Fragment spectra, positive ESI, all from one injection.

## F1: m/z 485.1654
177.0540 | 100 <C10H9O3+>;
145.0281 | 27 <C9H5O2+>;
145.0491 | 15 <C6H9O4+>;
149.1306 | 14;
178.0574 | 13;
303.2298 | 12;
121.0994 | 9;
135.1165 | 7 <C10H15+>;
127.0372 | 7;
85.0276 | 6 <C4H5O2+>;
146.0319 | 6;
149.0591 | 5 <C9H9O2+>;
133.1004 | 5 <C10H13+>;
163.0587 | 5
Annotation: Composition C22H29O12+; not identified further. tR 5.9 min.

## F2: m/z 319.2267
121.1008 | 100 <C9H13+>;
189.1638 | 89 <C14H21+>;
133.1010 | 67 <C10H13+>;
191.1793 | 65 <C14H23+>;
135.1166 | 63 <C10H15+>;
119.0852 | 60 <C9H11+>;
147.1169 | 51 <C11H15+>;
107.0853 | 51 <C8H11+>;
97.0283 | 47 <C5H5O2+>;
109.1006 | 45 <C8H13+>;
145.1008 | 44 <C11H13+>;
95.0853 | 41 <C7H11+>;
105.0698 | 38 <C8H9+>;
93.0697 | 38 <C7H9+>;
115.0384 | 34 <C5H7O3+>;
161.1332 | 32 <C12H17+>;
81.0701 | 31 <C6H9+>;
159.1162 | 29 <C12H15+>;
149.1330 | 25 <C11H17+>;
123.1177 | 23;
131.0850 | 20 <C10H11+>;
173.1318 | 19 <C13H17+>;
187.1474 | 16 <C14H19+>;
137.1319 | 15 <C10H17+>;
91.0542 | 15 <C7H7+>;
157.1007 | 15 <C12H13+>;
199.1476 | 14 <C15H19+>;
143.0836 | 13;
113.0231 | 13 <C5H5O3+>;
160.1241 | 11 <C12H16+•>;
255.2107 | 11 <C19H27+ (CH2O2 + H2O lost)>;
190.1668 | 11;
301.2161 | 11 <C20H29O2+ (H2O lost)>;
171.1166 | 11 <C13H15+>;
202.1716 | 11 <C15H22+•>;
273.2203 | 11 <C19H29O+ (CH2O2 lost)>
Annotation: Composition C20H31O3+; not identified further. tR 5.9 min.

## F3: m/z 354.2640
121.1008 | 100 <C9H13+>;
189.1625 | 80 <C14H21+>;
149.1310 | 50;
133.1014 | 49 <C10H13+>;
135.1152 | 42;
119.0849 | 40 <C9H11+>;
109.1003 | 39 <C8H13+>;
161.1315 | 39 <C12H17+>;
147.1171 | 37 <C11H15+>;
107.0859 | 36 <C8H11+>;
95.0854 | 35 <C7H11+>;
145.1003 | 28 <C11H13+>;
81.0692 | 28 <C6H9+>;
105.0694 | 27 <C8H9+>;
187.1471 | 26 <C14H19+>;
159.1169 | 25 <C12H15+>;
93.0698 | 24 <C7H9+>;
205.1971 | 22;
131.0861 | 19 <C10H11+>;
123.1165 | 18 <C9H15+>;
201.1660 | 15;
157.1007 | 15 <C12H13+>;
137.1310 | 15;
97.0285 | 14 <C5H5O2+>;
147.0818 | 11;
173.1329 | 11 <C13H17+>;
175.1488 | 11;
191.1790 | 10 <C14H23+>;
202.1704 | 10;
171.1117 | 10;
255.2099 | 9 <C19H27+ (CH9NO4 lost)>;
199.1471 | 9;
301.2171 | 8;
150.1378 | 8;
79.0547 | 8 <C6H7+>;
161.0952 | 8 <C11H13O+>
Annotation: C20H36NO4+; most likely C20H32O4 as [M+NH4]+. No structure assigned. tR 6.0 min.

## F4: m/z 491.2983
491.2972 | 100 <C26H44NaO7+ precursor>;
203.0527 | 10 <C6H12NaO6+>;
201.0363 | 6 <C6H10NaO6+>;
135.0815 | 3;
121.1014 | 3 <C9H13+>;
489.2809 | 2;
109.0996 | 2;
149.1296 | 2;
147.0383 | 1;
343.0817 | 1;
202.0440 | 1
Annotation: Composition C26H44NaO7+; not identified further. tR 6.0 min.

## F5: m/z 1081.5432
433.3313 | 100 <C27H45O4+>;
163.0600 | 87 <C6H11O5+>;
415.3206 | 76 <C27H43O3+>;
145.0489 | 57 <C6H9O4+>;
325.1134 | 38 <C12H21O10+>;
434.3340 | 29;
416.3239 | 22;
289.2167 | 20 <C19H29O2+>;
595.3828 | 19 <C33H55O9+>;
127.0384 | 10 <C6H7O3+>;
271.2050 | 9 <C19H27O+>;
177.0549 | 9 <C10H9O3+>;
596.3879 | 7;
164.0636 | 6;
91.0388 | 6 <C3H7O3+>;
397.3099 | 6 <C27H41O2+>;
326.1151 | 6;
85.0285 | 5 <C4H5O2+>;
146.0527 | 4;
290.2214 | 4
Annotation: Composition C51H85O24+; not identified further. Class: Steroids and steroid derivatives. tR 6.0 min.

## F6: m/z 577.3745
273.2212 | 100 <C19H29O+>;
415.3215 | 37 <C27H43O3+>;
255.2106 | 30 <C19H27+>;
271.2057 | 27 <C19H27O+>;
161.1318 | 26 <C12H17+>;
274.2255 | 21;
253.1942 | 15 <C19H25+>;
416.3239 | 11;
256.2130 | 7;
147.1150 | 7;
272.2051 | 7;
145.0511 | 6;
127.0374 | 5;
163.1136 | 4;
121.0998 | 4;
159.1152 | 4;
85.0279 | 4 <C4H5O2+>;
109.1003 | 4 <C8H13+>
Annotation: Composition C33H53O8+; not identified further. tR 6.2 min.

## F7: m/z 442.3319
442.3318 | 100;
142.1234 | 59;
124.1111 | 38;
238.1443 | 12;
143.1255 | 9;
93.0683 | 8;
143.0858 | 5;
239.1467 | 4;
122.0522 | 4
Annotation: No confident match or formula. tR 6.4 min.

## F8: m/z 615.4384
137.0592 | 100 <C8H9O2+>;
308.2228 | 20;
138.0634 | 12;
275.2009 | 8 <C18H27O2+>;
309.2261 | 7;
337.2711 | 7;
527.4106 | 6 <C34H55O4+ (C2H4N2O2 lost)>;
149.1347 | 4
Annotation: Composition C36H59N2O6+; not identified further. Class: Phenols. tR 6.5 min.
Ranked candidates for C18H29NO3 [2M+H]+: Dihydrocapsaicin, COc1cc(CNC(=O)CCCCCCC(C)C)ccc1O, p=0.30; n-vanillyldecanamide, CCCCCCCCCC(=O)NCc1ccc(O)c(OC)c1, p=0.21; N-[(4-hydroxy-3-methoxyphenyl)methyl]-7-methylnonanamide, CCC(C)CCCCCC(=O)NCc1ccc(O)c(OC)c1, p=0.06; other, p=0.43

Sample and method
Source given for the study: food metagenome
Instrument: maXis
Run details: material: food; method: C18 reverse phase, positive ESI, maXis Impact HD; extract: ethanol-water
Project: GFOP - Food - Plate1-26;28
